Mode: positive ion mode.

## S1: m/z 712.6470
productMz 712.646; relInt 100.0; id C43H86NO6+ (precursor) | productMz 579.533; relInt 2.6 | productMz 551.501; relInt 31.4; id C35H67O4+ | productMz 523.473; relInt 15.9; id C33H63O4+ | productMz 495.442; relInt 33.0; id C31H59O4+ |
productMz 467.409; relInt 23.2; id C29H55O4+ | productMz 439.379; relInt 74.2; id C27H51O4+ | productMz 411.346; relInt 9.3; id C25H47O4+ | productMz 239.236; relInt 1.1 | productMz 211.207; relInt 0.8 |
productMz 183.174; relInt 0.8
-> [M+NH4]+ of TG 40:0, C43H82O6 (rule-based lipid annotation). It comes off at 568 s.

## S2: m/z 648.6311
productMz 648.630; relInt 26.6; id C42H82NO3+ (precursor) | productMz 630.619; relInt 100.0; id C42H80NO2+ loss of H2O | productMz 612.609; relInt 11.6; id C42H78NO+ loss of 2 H2O | productMz 600.609; relInt 2.7 | productMz 282.280; relInt 7.4; id C18H36NO+ |
productMz 264.269; relInt 45.8; id C18H34N+ | productMz 252.269; relInt 4.3; id C17H34N+
-> [M+H]+ of Cer 18:1;O2/24:1, C42H81NO3 (rule-based lipid annotation). It comes off at 506 s.

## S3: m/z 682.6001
productMz 682.596; relInt 100.0; id C41H80NO6+ (precursor) | productMz 665.579; relInt 3.3 | productMz 665.457; relInt 2.6 | productMz 605.543; relInt 2.9 | productMz 577.516; relInt 44.3; id C37H69O4+ |
productMz 549.483; relInt 9.7 | productMz 465.397; relInt 2.7; id C29H53O4+ | productMz 437.362; relInt 3.8; id C27H49O4+ | productMz 411.343; relInt 6.0 | productMz 409.332; relInt 51.4; id C25H45O4+ |
productMz 385.345; relInt 3.8 | productMz 383.314; relInt 41.3; id C23H43O4+ | productMz 381.298; relInt 4.5; id C23H41O4+ | productMz 265.251; relInt 4.0; id C18H33O+
-> Level 3: TG 38:1 | C41H76O6 | [M+NH4]+. It comes off at 529 s.

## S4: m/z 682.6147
productMz 682.615; relInt 18.0; id C45H80NO3+ (precursor) | productMz 665.584; relInt 11.1; id C45H77O3+ loss of NH3 | productMz 647.645; relInt 1.4 | productMz 609.403; relInt 1.4 | productMz 369.352; relInt 100.0; id C27H45+ |
productMz 297.241; relInt 7.2; id C18H33O3+ | productMz 287.268; relInt 2.0 | productMz 279.231; relInt 3.5 | productMz 259.240; relInt 1.5 | productMz 243.212; relInt 1.5 |
productMz 233.226; relInt 1.9 | productMz 189.162; relInt 1.5 | productMz 161.131; relInt 2.0 | productMz 147.116; relInt 2.2
-> Lipid CE 18:2;O (C45H76O3, [M+NH4]+); chains and positions are not fixed. Confidence 0.99. It comes off at 577 s.

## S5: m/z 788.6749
productMz 788.677; relInt 100.0; id C49H90NO6+ (precursor) | productMz 771.652; relInt 9.5; id C49H87O6+ loss of NH3 | productMz 601.519; relInt 6.4; id C39H69O4+ | productMz 599.505; relInt 14.8; id C39H67O4+ | productMz 573.489; relInt 5.7; id C37H65O4+ |
productMz 571.471; relInt 5.7; id C37H63O4+ | productMz 545.460; relInt 2.7; id C35H61O4+ | productMz 543.444; relInt 3.5; id C35H59O4+ | productMz 519.442; relInt 2.3; id C33H59O4+ | productMz 517.425; relInt 5.1; id C33H57O4+ |
productMz 515.412; relInt 3.2; id C33H55O4+ | productMz 493.426; relInt 18.8; id C31H57O4+ | productMz 491.409; relInt 20.6; id C31H55O4+ | productMz 489.393; relInt 11.6; id C31H53O4+
-> Lipid: TG 46:4 (C49H86O6, [M+NH4]+). It comes off at 562 s.

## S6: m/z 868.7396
productMz 868.738; relInt 100.0; id C55H98NO6+ (precursor) | productMz 851.713; relInt 26.0; id C55H95O6+ loss of NH3 | productMz 833.700; relInt 3.9; id C55H93O5+ loss of H2O + NH3 | productMz 601.514; relInt 2.5 | productMz 599.503; relInt 7.6; id C39H67O4+ |
productMz 597.488; relInt 20.5; id C39H65O4+ | productMz 595.473; relInt 18.1; id C39H63O4+ | productMz 575.504; relInt 14.6; id C37H67O4+ | productMz 573.488; relInt 41.2; id C37H65O4+ | productMz 571.473; relInt 24.1; id C37H63O4+ |
productMz 569.457; relInt 4.8; id C37H61O4+ | productMz 547.473; relInt 5.9; id C35H63O4+ | productMz 337.276; relInt 2.2; id C21H37O3+ | productMz 261.221; relInt 3.4; id C18H29O+
-> Lipid: TG 52:6 (C55H94O6, [M+NH4]+). Only the total of carbons and double bonds is known. It comes off at 589 s.

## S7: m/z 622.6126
productMz 622.613; relInt 23.1; id C40H80NO3+ (precursor) | productMz 604.604; relInt 100.0; id C40H78NO2+ loss of H2O | productMz 586.592; relInt 10.5; id C40H76NO+ loss of 2 H2O | productMz 574.591; relInt 2.6 | productMz 340.359; relInt 1.0 |
productMz 282.280; relInt 7.6; id C18H36NO+ | productMz 264.270; relInt 55.3; id C18H34N+ | productMz 252.269; relInt 4.5; id C17H34N+
-> Lipid: Cer 18:1;O2/22:0 (C40H79NO3, [M+H]+). It comes off at 504 s.

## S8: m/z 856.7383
productMz 856.740; relInt 100.0; id C54H98NO6+ (precursor) | productMz 839.714; relInt 12.8; id C54H95O6+ loss of NH3 | productMz 821.710; relInt 1.7 | productMz 601.520; relInt 2.2; id C39H69O4+ | productMz 599.506; relInt 22.4; id C39H67O4+ |
productMz 597.487; relInt 12.3; id C39H65O4+ | productMz 585.491; relInt 2.5; id C38H65O4+ | productMz 583.476; relInt 2.0; id C38H63O4+ | productMz 575.511; relInt 3.4 | productMz 571.475; relInt 2.3; id C37H63O4+ |
productMz 561.488; relInt 19.0; id C36H65O4+ | productMz 559.474; relInt 23.6; id C36H63O4+ | productMz 557.455; relInt 2.1; id C36H61O4+ | productMz 337.274; relInt 3.3; id C21H37O3+
-> [M+NH4]+ of TG 51:5, C54H94O6 (rule-based lipid annotation). Sum composition; the individual chains are not resolved. It comes off at 593 s.

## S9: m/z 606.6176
productMz 606.615; relInt 100.0; id C40H80NO2+ (precursor) | productMz 589.512; relInt 1.0 | productMz 588.605; relInt 24.7; id C40H78NO+ loss of H2O | productMz 586.736; relInt 1.0 | productMz 340.355; relInt 7.5 |
productMz 284.302; relInt 2.0 | productMz 284.289; relInt 1.0 | productMz 266.284; relInt 23.3; id C18H36N+ | productMz 132.137; relInt 0.7
-> Composition C40H80NO2+; not identified further. Likely class: Sphingolipids. Confidence 1.00. It comes off at 513 s.
Candidates for C40H79NO2 [M+H]+, with the chance of each: 43% N-[(E,2S,3R)-3-hydroxyoctadec-4-en-2-yl]docosanamide, CCCCCCCCCCCCCC=CC(O)C(C)NC(=O)CCCCCCCCCCCCCCCCCCCCC; 3% CCCCCCCCCCCCCC=CC(O)CCNC(=O)CCCCCCCCCCCCCCCCCCCCC (in silico); 3% CCCCCCCCCCCCCC=CCC(CO)NC(=O)CCCCCCCCCCCCCCCCCCCCC (in silico); 51% something else

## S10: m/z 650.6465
productMz 650.642; relInt 19.7; id C42H84NO3+ (precursor) | productMz 632.632; relInt 100.0; id C42H82NO2+ loss of H2O | productMz 614.624; relInt 10.3; id C42H80NO+ loss of 2 H2O | productMz 602.623; relInt 3.0 | productMz 368.391; relInt 2.2 |
productMz 292.298; relInt 1.6 | productMz 282.279; relInt 7.0; id C18H36NO+ | productMz 278.284; relInt 2.8 | productMz 264.268; relInt 47.7; id C18H34N+ | productMz 252.270; relInt 3.9
-> Head-group and chain ions give ceramide: Cer 18:1;O2/24:0, C42H83NO3, [M+H]+. Double-bond positions are not determined. It comes off at 529 s.

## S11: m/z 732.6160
productMz 732.608; relInt 100.0; id C45H82NO6+ (precursor) | productMz 715.599; relInt 7.0 | productMz 715.564; relInt 6.6 | productMz 715.526; relInt 4.0 | productMz 599.519; relInt 7.2; id C43H67O+ |
productMz 599.500; relInt 9.4 | productMz 575.505; relInt 2.9; id C37H67O4+ | productMz 573.485; relInt 19.8; id C37H65O4+ | productMz 547.465; relInt 2.8 | productMz 461.365; relInt 8.3; id C29H49O4+ |
productMz 437.363; relInt 14.8; id C27H49O4+ | productMz 435.350; relInt 20.3; id C27H47O4+ | productMz 433.328; relInt 14.6 | productMz 411.344; relInt 5.5
-> Lipid: TG 42:4 (C45H78O6, [M+NH4]+). It comes off at 522 s.

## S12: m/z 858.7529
productMz 841.692; relInt 21.3 | productMz 823.684; relInt 2.0 | productMz 793.552; relInt 3.3 | productMz 763.511; relInt 3.6 | productMz 613.482; relInt 3.3 |
productMz 601.518; relInt 8.9; id C39H69O4+ | productMz 599.501; relInt 7.3; id C39H67O4+ | productMz 575.505; relInt 13.7; id C37H67O4+ | productMz 573.486; relInt 6.1; id C37H65O4+ | productMz 561.452; relInt 2.7 |
productMz 549.488; relInt 10.2; id C35H65O4+ | productMz 547.472; relInt 100.0; id C35H63O4+ | productMz 545.456; relInt 2.7 | productMz 88.114; relInt 5.5
-> [M+NH4]+ of TG 51:4, C54H96O6 (rule-based lipid annotation). It comes off at 564 s.

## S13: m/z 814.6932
productMz 814.691; relInt 100.0; id C51H92NO6+ (precursor) | productMz 797.663; relInt 12.3; id C51H89O6+ loss of NH3 | productMz 599.502; relInt 5.8; id C39H67O4+ | productMz 597.488; relInt 7.7; id C39H65O4+ | productMz 573.487; relInt 3.0; id C37H65O4+ |
productMz 571.472; relInt 2.7; id C37H63O4+ | productMz 569.456; relInt 3.1; id C37H61O4+ | productMz 543.439; relInt 3.6; id C35H59O4+ | productMz 541.427; relInt 2.6; id C35H57O4+ | productMz 521.455; relInt 8.3; id C33H61O4+ |
productMz 519.440; relInt 10.6; id C33H59O4+ | productMz 517.422; relInt 9.4 | productMz 515.409; relInt 2.4; id C33H55O4+ | productMz 493.426; relInt 6.9; id C31H57O4+
-> [M+NH4]+ of TG 48:5, C51H88O6 (rule-based lipid annotation). Sum composition; the individual chains are not resolved. It comes off at 569 s.

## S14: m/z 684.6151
productMz 684.613; relInt 100.0; id C41H82NO6+ (precursor) | productMz 551.501; relInt 2.3 | productMz 523.469; relInt 16.1; id C33H63O4+ | productMz 495.440; relInt 27.3; id C31H59O4+ | productMz 467.408; relInt 68.1; id C29H55O4+ |
productMz 439.378; relInt 50.1; id C27H51O4+ | productMz 411.346; relInt 39.6; id C25H47O4+ | productMz 383.315; relInt 2.3 | productMz 211.206; relInt 1.4 | productMz 183.173; relInt 2.0 |
productMz 155.144; relInt 1.0 | productMz 95.086; relInt 0.8
-> Level 3: TG 38:0 | C41H78O6 | [M+NH4]+. Only the total of carbons and double bonds is known. It comes off at 544 s.

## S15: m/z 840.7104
productMz 840.707; relInt 100.0; id C53H94NO6+ (precursor) | productMz 823.678; relInt 9.6; id C53H91O6+ loss of NH3 | productMz 623.506; relInt 3.9; id C41H67O4+ | productMz 599.503; relInt 3.5; id C39H67O4+ | productMz 595.473; relInt 3.0; id C39H63O4+ |
productMz 573.489; relInt 4.3; id C37H65O4+ | productMz 569.456; relInt 3.7; id C37H61O4+ | productMz 567.441; relInt 2.1; id C37H59O4+ | productMz 547.474; relInt 2.5; id C35H63O4+ | productMz 545.457; relInt 3.5; id C35H61O4+ |
productMz 543.441; relInt 6.1; id C35H59O4+ | productMz 541.425; relInt 2.1; id C35H57O4+ | productMz 521.456; relInt 16.0; id C33H61O4+ | productMz 519.440; relInt 13.9; id C33H59O4+
-> triacylglycerol; TG 50:6; C53H90O6; [M+NH4]+. It comes off at 576 s.

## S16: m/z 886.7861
productMz 869.723; relInt 17.7 | productMz 613.481; relInt 2.9 | productMz 603.537; relInt 2.0 | productMz 601.521; relInt 4.1; id C39H69O4+ | productMz 599.506; relInt 3.5 |
productMz 589.487; relInt 2.0 | productMz 575.506; relInt 100.0; id C37H67O4+ | productMz 573.488; relInt 2.7 | productMz 88.113; relInt 4.5; id C5H14N+
-> Level 3: TG 53:4 | C56H100O6 | [M+NH4]+. Only the total of carbons and double bonds is known. It comes off at 581 s.

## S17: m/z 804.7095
productMz 804.707; relInt 100.0; id C50H94NO6+ (precursor) | productMz 787.683; relInt 3.5; id C50H91O6+ loss of NH3 | productMz 603.536; relInt 4.8; id C39H71O4+ | productMz 587.500; relInt 4.1 | productMz 575.503; relInt 5.1; id C37H67O4+ |
productMz 561.487; relInt 4.0; id C36H65O4+ | productMz 559.472; relInt 7.8; id C36H63O4+ | productMz 547.471; relInt 10.1; id C35H63O4+ | productMz 545.452; relInt 9.8 | productMz 531.437; relInt 3.8 |
productMz 519.436; relInt 3.5 | productMz 509.455; relInt 11.0; id C32H61O4+ | productMz 507.442; relInt 12.6; id C32H59O4+ | productMz 505.425; relInt 6.0; id C32H57O4+
-> Composition C50H94NO6+; not identified further. Likely class: Glycerolipids. Confidence 0.98. It comes off at 586 s.

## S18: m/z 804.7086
productMz 787.651; relInt 20.3 | productMz 744.483; relInt 7.6 | productMz 601.528; relInt 23.6 | productMz 601.506; relInt 6.8 | productMz 575.507; relInt 100.0; id C37H67O4+ |
productMz 573.496; relInt 49.5 | productMz 547.465; relInt 6.5 | productMz 545.456; relInt 18.7; id C35H61O4+ | productMz 521.453; relInt 15.9 | productMz 493.423; relInt 32.7; id C31H57O4+ |
productMz 414.269; relInt 23.9 | productMz 413.270; relInt 16.6; id C26H37O4+ | productMz 102.127; relInt 7.0 | productMz 88.113; relInt 51.3
-> Composition C50H94NO6+; not identified further. Likely class: Glycerolipids. Confidence 0.94. It comes off at 540 s.

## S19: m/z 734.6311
productMz 734.625; relInt 100.0; id C45H84NO6+ (precursor) | productMz 717.598; relInt 7.2 | productMz 601.521; relInt 12.9; id C39H69O4+ | productMz 573.485; relInt 7.5; id C37H65O4+ | productMz 547.467; relInt 2.8 |
productMz 545.456; relInt 4.5; id C35H61O4+ | productMz 517.426; relInt 12.8; id C33H57O4+ | productMz 489.392; relInt 6.8; id C31H53O4+ | productMz 463.382; relInt 3.1; id C29H51O4+ | productMz 461.359; relInt 6.4 |
productMz 439.378; relInt 15.5; id C27H51O4+ | productMz 437.361; relInt 17.6; id C27H49O4+ | productMz 435.346; relInt 15.2; id C27H47O4+ | productMz 261.219; relInt 1.8
-> [M+NH4]+ of TG 42:3, C45H80O6 (rule-based lipid annotation). It comes off at 537 s.

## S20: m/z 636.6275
productMz 636.630; relInt 22.6; id C41H82NO3+ (precursor) | productMz 618.617; relInt 100.0; id C41H80NO2+ loss of H2O | productMz 600.608; relInt 10.4; id C41H78NO+ loss of 2 H2O | productMz 588.601; relInt 3.1 | productMz 282.278; relInt 5.3; id C18H36NO+ |
productMz 278.284; relInt 6.5; id C19H36N+ | productMz 264.269; relInt 39.6; id C18H34N+ | productMz 252.268; relInt 3.6 | productMz 250.252; relInt 1.6
-> Fragments are those of a ceramide. Mass fits Cer 18:1;O2/23:0, C41H81NO3, as [M+H]+. It comes off at 516 s.

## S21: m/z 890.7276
productMz 873.754; relInt 37.5 | productMz 873.684; relInt 3.7 | productMz 855.745; relInt 3.9 | productMz 619.529; relInt 5.3; id C39H71O5+ | productMz 617.514; relInt 96.9; id C39H69O5+ |
productMz 603.535; relInt 22.8; id C39H71O4+ | productMz 597.487; relInt 8.2; id C39H65O4+ | productMz 595.471; relInt 11.2; id C39H63O4+ | productMz 593.516; relInt 14.9; id C37H69O5+ | productMz 593.456; relInt 5.1; id C39H61O4+ |
productMz 591.499; relInt 100.0; id C37H67O5+ | productMz 577.518; relInt 70.4; id C37H69O4+ | productMz 575.501; relInt 16.8; id C37H67O4+ | productMz 571.470; relInt 10.5; id C37H63O4+
-> Best ion formula, uncertain: C57H96NO6+. It comes off at 569 s.

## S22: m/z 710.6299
productMz 710.630; relInt 100.0; id C43H84NO6+ (precursor) | productMz 577.521; relInt 25.7; id C37H69O4+ | productMz 549.487; relInt 10.6; id C35H65O4+ | productMz 523.470; relInt 5.3; id C33H63O4+ | productMz 521.456; relInt 6.9; id C33H61O4+ |
productMz 495.443; relInt 2.3; id C31H59O4+ | productMz 493.425; relInt 8.9; id C31H57O4+ | productMz 467.409; relInt 1.7; id C29H55O4+ | productMz 465.394; relInt 13.5; id C29H53O4+ | productMz 439.379; relInt 7.7; id C27H51O4+ |
productMz 437.362; relInt 37.2; id C27H49O4+ | productMz 411.347; relInt 32.0; id C25H47O4+ | productMz 409.325; relInt 1.4 | productMz 369.352; relInt 6.6; id C27H45+
-> Level 3: TG 40:1 | C43H80O6 | [M+NH4]+. It comes off at 550 s.

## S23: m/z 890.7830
productMz 890.780; relInt 41.9; id C55H104NO7+ (precursor) | productMz 855.744; relInt 100.0; id C55H99O6+ loss of H2O + NH3 | productMz 837.734; relInt 9.6; id C55H97O5+ loss of 2 H2O + NH3 | productMz 617.506; relInt 2.2 | productMz 601.523; relInt 1.6 |
productMz 599.503; relInt 27.6 | productMz 577.519; relInt 26.7; id C37H69O4+ | productMz 575.505; relInt 2.6 | productMz 573.490; relInt 21.1; id C37H65O4+ | productMz 339.289; relInt 1.3 |
productMz 317.249; relInt 1.7 | productMz 313.272; relInt 1.3 | productMz 261.222; relInt 8.0; id C18H29O+ | productMz 243.211; relInt 2.5
-> Ion C55H104NO7+, likely [M+NH4]+ of C55H100O7; structure open. Likely class: Glycerolipids. Confidence 0.99. It comes off at 556 s.

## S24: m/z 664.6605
productMz 664.662; relInt 23.4; id C43H86NO3+ (precursor) | productMz 646.651; relInt 100.0; id C43H84NO2+ loss of H2O | productMz 629.528; relInt 1.3 | productMz 628.642; relInt 9.4; id C43H82NO+ loss of 2 H2O | productMz 616.639; relInt 2.7 |
productMz 367.338; relInt 1.3 | productMz 296.295; relInt 2.9 | productMz 292.301; relInt 4.6; id C20H38N+ | productMz 282.279; relInt 3.2 | productMz 278.285; relInt 23.4; id C19H36N+ |
productMz 266.286; relInt 2.2 | productMz 264.269; relInt 15.1; id C18H34N+ | productMz 252.272; relInt 1.5
-> Ion C43H86NO3+, likely [M+H]+ of C43H85NO3; structure open. Confidence 0.99. It comes off at 542 s.

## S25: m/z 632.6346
productMz 632.635; relInt 100.0; id C42H82NO2+ (precursor) | productMz 614.625; relInt 10.2; id C42H80NO+ loss of H2O | productMz 602.622; relInt 2.0; id C41H80NO+ loss of CH2O | productMz 368.387; relInt 1.6 | productMz 282.279; relInt 7.2; id C18H36NO+ |
productMz 264.269; relInt 46.9; id C18H34N+ | productMz 252.268; relInt 3.9; id C17H34N+
-> Composition C42H82NO2+; not identified further. Likely class: Sphingolipids. Confidence 1.00. It comes off at 531 s.

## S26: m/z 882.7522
productMz 882.753; relInt 100.0; id C56H100NO6+ (precursor) | productMz 865.725; relInt 17.9; id C56H97O6+ loss of NH3 | productMz 847.723; relInt 1.7; id C56H95O5+ loss of H2O + NH3 | productMz 824.663; relInt 0.7 | productMz 601.520; relInt 4.2; id C39H69O4+ |
productMz 599.505; relInt 7.5; id C39H67O4+ | productMz 597.489; relInt 14.4; id C39H65O4+ | productMz 587.503; relInt 16.1; id C38H67O4+ | productMz 585.489; relInt 22.2; id C38H65O4+ | productMz 583.474; relInt 2.8; id C38H63O4+ |
productMz 337.276; relInt 0.9 | productMz 261.221; relInt 1.0; id C18H29O+ | productMz 198.082; relInt 1.0 | productMz 197.082; relInt 2.4; id C10H13O4+
-> triacylglycerol; TG 53:6; C56H96O6; [M+NH4]+. Sum composition; the individual chains are not resolved. It comes off at 593 s.

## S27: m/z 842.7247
productMz 842.723; relInt 100.0; id C53H96NO6+ (precursor) | productMz 825.698; relInt 24.6; id C53H93O6+ loss of NH3 | productMz 807.688; relInt 3.8; id C53H91O5+ loss of H2O + NH3 | productMz 601.520; relInt 1.8; id C39H69O4+ | productMz 599.504; relInt 10.4; id C39H67O4+ |
productMz 597.489; relInt 33.4; id C39H65O4+ | productMz 573.489; relInt 4.5; id C37H65O4+ | productMz 571.473; relInt 11.0; id C37H63O4+ | productMz 569.456; relInt 1.5 | productMz 547.473; relInt 43.1; id C35H63O4+ |
productMz 545.458; relInt 37.1; id C35H61O4+ | productMz 543.441; relInt 4.7; id C35H59O4+ | productMz 337.276; relInt 1.7; id C21H37O3+ | productMz 261.222; relInt 3.3; id C18H29O+
-> triacylglycerol; TG 50:5; C53H92O6; [M+NH4]+. It comes off at 583 s.

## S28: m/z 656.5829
productMz 656.582; relInt 100.0; id C39H78NO6+ (precursor) | productMz 639.436; relInt 4.9 | productMz 621.437; relInt 2.5 | productMz 591.376; relInt 6.9 | productMz 523.472; relInt 16.0; id C33H63O4+ |
productMz 495.441; relInt 25.1; id C31H59O4+ | productMz 467.410; relInt 16.4; id C29H55O4+ | productMz 439.377; relInt 57.2; id C27H51O4+ | productMz 411.345; relInt 25.3; id C25H47O4+ | productMz 383.315; relInt 41.0; id C23H43O4+ |
productMz 355.281; relInt 3.6 | productMz 309.052; relInt 4.0 | productMz 239.238; relInt 3.6; id C16H31O+ | productMz 183.173; relInt 1.9
-> Lipid: TG 36:0 (C39H74O6, [M+NH4]+). Sum composition; the individual chains are not resolved. It comes off at 521 s.

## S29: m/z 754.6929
productMz 754.692; relInt 100.0; id C46H92NO6+ (precursor) | productMz 565.520; relInt 7.1; id C36H69O4+ | productMz 551.508; relInt 4.4; id C35H67O4+ | productMz 537.487; relInt 31.5; id C34H65O4+ | productMz 523.470; relInt 8.2; id C33H63O4+ |
productMz 509.495; relInt 0.8 | productMz 509.456; relInt 36.9; id C32H61O4+ | productMz 495.440; relInt 40.2; id C31H59O4+ | productMz 481.425; relInt 41.2; id C30H57O4+ | productMz 467.408; relInt 11.5; id C29H55O4+ |
productMz 453.389; relInt 1.7 | productMz 239.240; relInt 0.9 | productMz 211.205; relInt 1.3 | productMz 88.113; relInt 0.7
-> [M+NH4]+ of TG 43:0, C46H88O6 (rule-based lipid annotation). It comes off at 591 s.

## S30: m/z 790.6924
productMz 790.692; relInt 100.0; id C49H92NO6+ (precursor) | productMz 773.664; relInt 8.1; id C49H89O6+ loss of NH3 | productMz 603.537; relInt 3.5; id C39H71O4+ | productMz 601.522; relInt 8.4; id C39H69O4+ | productMz 575.505; relInt 13.6; id C37H67O4+ |
productMz 573.489; relInt 16.6; id C37H65O4+ | productMz 547.474; relInt 4.9; id C35H63O4+ | productMz 545.458; relInt 11.8; id C35H61O4+ | productMz 521.462; relInt 2.5 | productMz 519.440; relInt 6.3; id C33H59O4+ |
productMz 517.427; relInt 19.4; id C33H57O4+ | productMz 495.442; relInt 22.4; id C31H59O4+ | productMz 493.427; relInt 17.7; id C31H57O4+ | productMz 491.411; relInt 12.0; id C31H55O4+
-> Level 3: TG 46:3 | C49H88O6 | [M+NH4]+. Sum composition; the individual chains are not resolved. It comes off at 578 s.

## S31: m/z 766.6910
productMz 766.693; relInt 100.0; id C47H92NO6+ (precursor) | productMz 749.665; relInt 2.0 | productMz 605.551; relInt 3.2; id C39H73O4+ | productMz 577.520; relInt 32.9; id C37H69O4+ | productMz 551.503; relInt 5.7; id C35H67O4+ |
productMz 549.490; relInt 27.4; id C35H65O4+ | productMz 523.474; relInt 6.3; id C33H63O4+ | productMz 521.459; relInt 27.6; id C33H61O4+ | productMz 495.442; relInt 15.5; id C31H59O4+ | productMz 493.427; relInt 58.2; id C31H57O4+ |
productMz 467.411; relInt 53.2; id C29H55O4+ | productMz 465.395; relInt 5.2; id C29H53O4+ | productMz 265.254; relInt 1.2 | productMz 239.238; relInt 0.7
-> [M+NH4]+ of TG 44:1, C47H88O6 (rule-based lipid annotation). It comes off at 588 s.

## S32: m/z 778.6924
productMz 778.693; relInt 100.0; id C48H92NO6+ (precursor) | productMz 743.621; relInt 11.6 | productMz 589.513; relInt 4.5 | productMz 575.504; relInt 8.2; id C37H67O4+ | productMz 561.486; relInt 16.4; id C36H65O4+ |
productMz 547.470; relInt 3.7; id C35H63O4+ | productMz 533.460; relInt 4.7; id C34H61O4+ | productMz 519.441; relInt 14.5; id C33H59O4+ | productMz 507.441; relInt 5.0; id C32H59O4+ | productMz 505.426; relInt 8.1; id C32H57O4+ |
productMz 493.429; relInt 5.7; id C31H57O4+ | productMz 481.426; relInt 25.8; id C30H57O4+ | productMz 479.407; relInt 9.0; id C30H55O4+ | productMz 473.327; relInt 3.9
-> triacylglycerol; TG 45:2; C48H88O6; [M+NH4]+. Sum composition; the individual chains are not resolved. It comes off at 580 s.

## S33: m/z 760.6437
productMz 760.644; relInt 100.0; id C47H86NO6+ (precursor) | productMz 743.621; relInt 9.9; id C47H83O6+ loss of NH3 | productMz 601.512; relInt 2.2; id C38H67NO4+• | productMz 599.504; relInt 14.8; id C39H67O4+ | productMz 573.488; relInt 10.1; id C37H65O4+ |
productMz 519.438; relInt 3.2; id C33H59O4+ | productMz 489.392; relInt 4.2; id C31H53O4+ | productMz 487.378; relInt 3.0; id C31H51O4+ | productMz 465.394; relInt 14.2; id C29H53O4+ | productMz 463.377; relInt 18.5; id C29H51O4+ |
productMz 461.373; relInt 3.0 | productMz 461.362; relInt 4.9; id C29H49O4+ | productMz 261.223; relInt 2.0; id C18H29O+ | productMz 184.074; relInt 9.9
-> Lipid: TG 44:4 (C47H82O6, [M+NH4]+). Only the total of carbons and double bonds is known. It comes off at 542 s.

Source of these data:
Sample metadata: method: positive ion mode; run type: pooled QC
Study: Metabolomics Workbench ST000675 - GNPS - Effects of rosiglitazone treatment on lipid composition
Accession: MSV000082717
